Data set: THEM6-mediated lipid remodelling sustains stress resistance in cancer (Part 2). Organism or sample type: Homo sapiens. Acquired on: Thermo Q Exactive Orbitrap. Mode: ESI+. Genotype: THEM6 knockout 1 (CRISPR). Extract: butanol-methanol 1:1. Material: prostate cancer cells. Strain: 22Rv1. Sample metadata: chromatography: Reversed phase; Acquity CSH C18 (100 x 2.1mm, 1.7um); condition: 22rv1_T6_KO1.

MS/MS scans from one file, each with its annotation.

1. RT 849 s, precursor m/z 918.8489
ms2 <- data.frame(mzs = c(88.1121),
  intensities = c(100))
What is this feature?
Composition C58H112NO6+; not identified further. Likely class: Glycerolipids. (p = 0.90)

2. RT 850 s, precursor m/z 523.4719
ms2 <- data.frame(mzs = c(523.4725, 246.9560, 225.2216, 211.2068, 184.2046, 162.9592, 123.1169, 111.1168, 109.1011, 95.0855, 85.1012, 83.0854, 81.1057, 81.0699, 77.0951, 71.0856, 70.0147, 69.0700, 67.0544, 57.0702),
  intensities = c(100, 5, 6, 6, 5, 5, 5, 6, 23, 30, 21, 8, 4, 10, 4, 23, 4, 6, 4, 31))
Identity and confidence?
Main product ions: 95.0855 C7H11+, 71.0856 C5H11+, 57.0702 C4H9+. Ion C33H63O4+, likely [M+H-H2O]+ of C33H64O5; structure open. Likely class: Glycerolipids. (p = 0.92)

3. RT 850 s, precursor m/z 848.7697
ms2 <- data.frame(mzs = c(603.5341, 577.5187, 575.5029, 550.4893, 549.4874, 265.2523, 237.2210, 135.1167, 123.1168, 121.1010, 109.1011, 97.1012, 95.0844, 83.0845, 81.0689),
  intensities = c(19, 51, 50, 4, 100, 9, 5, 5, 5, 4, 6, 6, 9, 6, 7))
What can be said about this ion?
Peaks explained: 603.5341 C39H71O4+, 577.5187 C37H69O4+, 575.5029 C37H67O4+, 549.4874 C35H65O4+. [M+NH4]+ of TG 50:2, C53H98O6 (rule-based lipid annotation).

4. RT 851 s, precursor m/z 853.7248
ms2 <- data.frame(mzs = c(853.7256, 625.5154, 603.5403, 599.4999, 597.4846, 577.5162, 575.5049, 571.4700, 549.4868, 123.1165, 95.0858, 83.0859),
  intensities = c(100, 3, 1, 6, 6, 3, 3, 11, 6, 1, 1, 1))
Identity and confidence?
Assigned ions: 599.4999 C37H68NaO4+, 597.4846 C37H66NaO4+. Ion C53H98NaO6+, likely [M+Na]+ of C53H98O6; structure open. Likely class: Glycerolipids. (p = 0.97)

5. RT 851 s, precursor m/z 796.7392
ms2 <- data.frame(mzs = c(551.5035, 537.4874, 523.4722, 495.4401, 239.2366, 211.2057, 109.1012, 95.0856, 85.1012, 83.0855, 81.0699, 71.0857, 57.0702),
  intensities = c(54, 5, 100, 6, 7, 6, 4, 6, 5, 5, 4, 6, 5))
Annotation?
Main product ions: 551.5035 C35H67O4+, 523.4722 C33H63O4+, 495.4401 C31H59O4+, 239.2366 C16H31O+, 211.2057 C14H27O+, 95.0856 C7H11+. Level 3: TG 46:0 | C49H94O6 | [M+NH4]+. Sum composition; the individual chains are not resolved.

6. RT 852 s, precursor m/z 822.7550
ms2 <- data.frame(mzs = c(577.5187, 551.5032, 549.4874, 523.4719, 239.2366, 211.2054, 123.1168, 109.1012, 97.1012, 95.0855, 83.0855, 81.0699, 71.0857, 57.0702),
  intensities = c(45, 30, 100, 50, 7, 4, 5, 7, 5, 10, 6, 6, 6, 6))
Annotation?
Peaks explained: 577.5187 C37H69O4+, 551.5032 C35H67O4+, 549.4874 C35H65O4+, 523.4719 C33H63O4+. triacylglycerol; TG 48:1; C51H96O6; [M+NH4]+. Sum composition; the individual chains are not resolved.

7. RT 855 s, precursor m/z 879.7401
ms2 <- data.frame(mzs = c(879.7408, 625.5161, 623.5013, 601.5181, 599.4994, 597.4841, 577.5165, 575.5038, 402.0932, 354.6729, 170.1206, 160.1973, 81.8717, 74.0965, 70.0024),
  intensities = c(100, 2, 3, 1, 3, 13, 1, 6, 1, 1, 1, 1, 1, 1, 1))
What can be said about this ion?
Ion C55H100NaO6+, likely [M+Na]+ of C55H100O6; structure open. Likely class: Glycerolipids. (p = 0.95)

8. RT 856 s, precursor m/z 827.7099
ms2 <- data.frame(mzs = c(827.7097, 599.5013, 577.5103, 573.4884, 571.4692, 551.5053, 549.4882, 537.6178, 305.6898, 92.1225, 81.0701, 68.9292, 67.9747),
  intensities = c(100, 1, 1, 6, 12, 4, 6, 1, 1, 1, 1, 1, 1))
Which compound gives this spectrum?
Assigned ions: 573.4884 C37H65O4+, 571.4692 C35H64NaO4+, 549.4882 C35H65O4+. Ion C51H96NaO6+, likely [M+Na]+ of C51H96O6; structure open. Likely class: Glycerolipids. (p = 0.94)

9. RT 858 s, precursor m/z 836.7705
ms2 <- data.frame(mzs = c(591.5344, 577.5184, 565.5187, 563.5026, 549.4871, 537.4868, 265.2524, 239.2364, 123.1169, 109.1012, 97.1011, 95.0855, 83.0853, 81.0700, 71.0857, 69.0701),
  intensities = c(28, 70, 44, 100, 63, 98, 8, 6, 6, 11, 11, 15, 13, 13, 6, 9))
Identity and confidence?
Main product ions: 577.5184 C37H69O4+, 563.5026 C36H67O4+, 537.4868 C34H65O4+. Level 3: TG 49:1 | C52H98O6 | [M+NH4]+.

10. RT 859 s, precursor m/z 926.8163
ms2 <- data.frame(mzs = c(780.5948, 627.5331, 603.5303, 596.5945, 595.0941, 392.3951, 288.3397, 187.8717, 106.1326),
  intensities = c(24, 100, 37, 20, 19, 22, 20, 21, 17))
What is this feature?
[M+NH4]+ of TG 56:5, C59H104O6 (rule-based lipid annotation).

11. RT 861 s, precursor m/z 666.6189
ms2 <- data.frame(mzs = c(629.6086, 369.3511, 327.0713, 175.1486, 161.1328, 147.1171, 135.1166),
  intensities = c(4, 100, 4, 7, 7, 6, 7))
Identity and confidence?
Assigned ions: 369.3511 C27H45+, 175.1486 C13H19+, 161.1328 C12H17+, 147.1171 C11H15+, 135.1166 C10H15+. Lipid: CE 18:2 (C45H76O2, [M+NH4]+).

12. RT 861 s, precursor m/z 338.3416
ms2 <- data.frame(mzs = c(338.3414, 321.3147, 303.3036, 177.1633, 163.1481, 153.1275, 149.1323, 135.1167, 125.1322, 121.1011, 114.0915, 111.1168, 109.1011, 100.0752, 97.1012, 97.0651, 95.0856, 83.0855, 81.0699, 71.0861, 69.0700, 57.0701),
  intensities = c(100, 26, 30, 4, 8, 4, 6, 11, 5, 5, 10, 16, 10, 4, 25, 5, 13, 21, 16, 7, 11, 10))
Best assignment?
Peaks explained: 321.3147 C22H41O+, 303.3036 C22H39+. Ion C22H44NO+, likely [M+H]+ of C22H43NO; structure open. Likely class: Fatty Acyls. (p = 0.96)

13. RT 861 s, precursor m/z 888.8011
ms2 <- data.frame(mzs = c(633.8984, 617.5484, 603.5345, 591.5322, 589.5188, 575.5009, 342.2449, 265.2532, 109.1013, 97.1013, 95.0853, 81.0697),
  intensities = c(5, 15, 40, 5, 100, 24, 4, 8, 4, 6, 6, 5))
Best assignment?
Assigned ions: 617.5484 C40H73O4+, 603.5345 C39H71O4+, 589.5188 C38H69O4+, 575.5009 C37H67O4+. triacylglycerol; TG 53:3; C56H102O6; [M+NH4]+.

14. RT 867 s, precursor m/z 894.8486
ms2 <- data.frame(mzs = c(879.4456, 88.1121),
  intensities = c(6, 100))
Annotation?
Composition C56H112NO6+; not identified further. (p = 0.92)

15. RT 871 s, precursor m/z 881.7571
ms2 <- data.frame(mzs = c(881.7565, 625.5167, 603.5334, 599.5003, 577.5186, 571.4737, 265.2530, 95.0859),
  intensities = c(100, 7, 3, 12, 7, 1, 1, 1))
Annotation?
Peaks explained: 625.5167 C39H70NaO4+, 599.5003 C37H68NaO4+. Ion C55H102NaO6+, likely [M+Na]+ of C55H102O6; structure open. Likely class: Glycerolipids. (p = 0.98)

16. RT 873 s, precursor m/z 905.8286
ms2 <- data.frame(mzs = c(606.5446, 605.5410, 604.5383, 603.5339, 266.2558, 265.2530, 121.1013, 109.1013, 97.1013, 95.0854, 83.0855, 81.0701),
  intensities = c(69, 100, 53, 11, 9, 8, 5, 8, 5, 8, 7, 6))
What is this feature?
Fragments: 606.5446 C38H72NO4+, 603.5339 C39H71O4+, 109.1013 C8H13+, 95.0854 C7H11+. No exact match. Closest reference: TG 54:2 ([M+NH4]+ 904.8328), shifted by +0.9952 (+N -CH). Likely C56H105NO6, observed as [M+NH4]+. Treat the relationship as a lead only.

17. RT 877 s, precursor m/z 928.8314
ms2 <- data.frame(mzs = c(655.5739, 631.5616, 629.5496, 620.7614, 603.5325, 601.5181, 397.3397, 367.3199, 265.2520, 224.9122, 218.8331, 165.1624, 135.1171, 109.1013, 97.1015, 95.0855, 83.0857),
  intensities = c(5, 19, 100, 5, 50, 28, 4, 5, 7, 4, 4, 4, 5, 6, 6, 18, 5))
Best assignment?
Main product ions: 629.5496 C41H73O4+, 603.5325 C39H71O4+, 601.5181 C39H69O4+, 265.2520 C18H33O+, 109.1013 C8H13+, 95.0855 C7H11+. triacylglycerol; TG 56:4; C59H106O6; [M+NH4]+.

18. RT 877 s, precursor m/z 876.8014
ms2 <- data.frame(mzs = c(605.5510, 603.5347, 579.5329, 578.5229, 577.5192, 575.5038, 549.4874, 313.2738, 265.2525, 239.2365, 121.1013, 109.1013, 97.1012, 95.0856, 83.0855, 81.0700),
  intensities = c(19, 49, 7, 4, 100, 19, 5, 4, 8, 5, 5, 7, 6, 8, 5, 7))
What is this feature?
Fragments: 605.5510 C39H73O4+, 603.5347 C39H71O4+, 577.5192 C37H69O4+. Lipid: TG 52:2 (C55H102O6, [M+NH4]+).

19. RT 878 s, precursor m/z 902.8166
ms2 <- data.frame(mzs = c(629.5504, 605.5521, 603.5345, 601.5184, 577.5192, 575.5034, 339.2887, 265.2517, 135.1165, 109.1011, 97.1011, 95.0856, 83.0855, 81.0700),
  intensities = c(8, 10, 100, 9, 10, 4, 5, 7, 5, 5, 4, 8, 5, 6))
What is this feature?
Assigned ions: 605.5521 C39H73O4+, 603.5345 C39H71O4+, 577.5192 C37H69O4+. [M+NH4]+ of TG 54:3, C57H104O6 (rule-based lipid annotation).

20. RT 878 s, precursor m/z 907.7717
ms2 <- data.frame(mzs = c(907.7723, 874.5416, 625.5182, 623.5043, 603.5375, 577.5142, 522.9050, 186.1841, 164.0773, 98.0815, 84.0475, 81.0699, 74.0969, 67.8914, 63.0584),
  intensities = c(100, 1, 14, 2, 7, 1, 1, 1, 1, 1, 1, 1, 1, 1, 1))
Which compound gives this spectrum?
Tentative composition C57H104NaO6+.

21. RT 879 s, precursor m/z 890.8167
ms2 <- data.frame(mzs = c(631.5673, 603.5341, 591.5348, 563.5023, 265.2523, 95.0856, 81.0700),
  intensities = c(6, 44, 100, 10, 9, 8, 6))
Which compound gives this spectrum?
Assigned ions: 603.5341 C39H71O4+, 591.5348 C38H71O4+, 563.5023 C36H67O4+, 265.2523 C18H33O+. triacylglycerol; TG 53:2; C56H104O6; [M+NH4]+.

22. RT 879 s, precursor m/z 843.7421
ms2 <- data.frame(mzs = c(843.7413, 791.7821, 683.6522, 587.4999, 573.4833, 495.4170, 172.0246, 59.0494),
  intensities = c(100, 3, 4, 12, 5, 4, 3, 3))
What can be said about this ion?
Tentative composition C52H100NaO6+.

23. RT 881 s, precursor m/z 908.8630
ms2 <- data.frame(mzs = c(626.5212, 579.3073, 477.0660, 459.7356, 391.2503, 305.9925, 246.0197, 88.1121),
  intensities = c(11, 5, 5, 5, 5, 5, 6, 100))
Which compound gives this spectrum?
Composition C57H114NO6+; not identified further. Likely class: Glycerolipids. (p = 0.99)

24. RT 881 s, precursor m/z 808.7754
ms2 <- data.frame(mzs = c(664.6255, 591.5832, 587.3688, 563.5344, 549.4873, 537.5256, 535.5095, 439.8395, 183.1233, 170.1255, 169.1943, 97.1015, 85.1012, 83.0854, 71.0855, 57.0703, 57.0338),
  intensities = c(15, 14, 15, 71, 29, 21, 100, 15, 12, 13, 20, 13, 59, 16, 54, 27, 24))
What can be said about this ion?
Fragments: 537.5256 C35H69O3+, 535.5095 C35H67O3+, 85.1012 C6H13+, 71.0855 C5H11+, 57.0703 C4H9+, 57.0338 C3H5O+. Ion C51H102NO5+, likely [M+NH4]+ of C51H98O5; structure open. Likely class: Glycerolipids. (p = 0.95)

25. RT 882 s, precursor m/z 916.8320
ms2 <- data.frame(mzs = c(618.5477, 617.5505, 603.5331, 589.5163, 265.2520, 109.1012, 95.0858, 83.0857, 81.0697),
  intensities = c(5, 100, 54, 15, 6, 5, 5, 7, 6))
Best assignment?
Lipid: TG 55:3 (C58H106O6, [M+NH4]+).
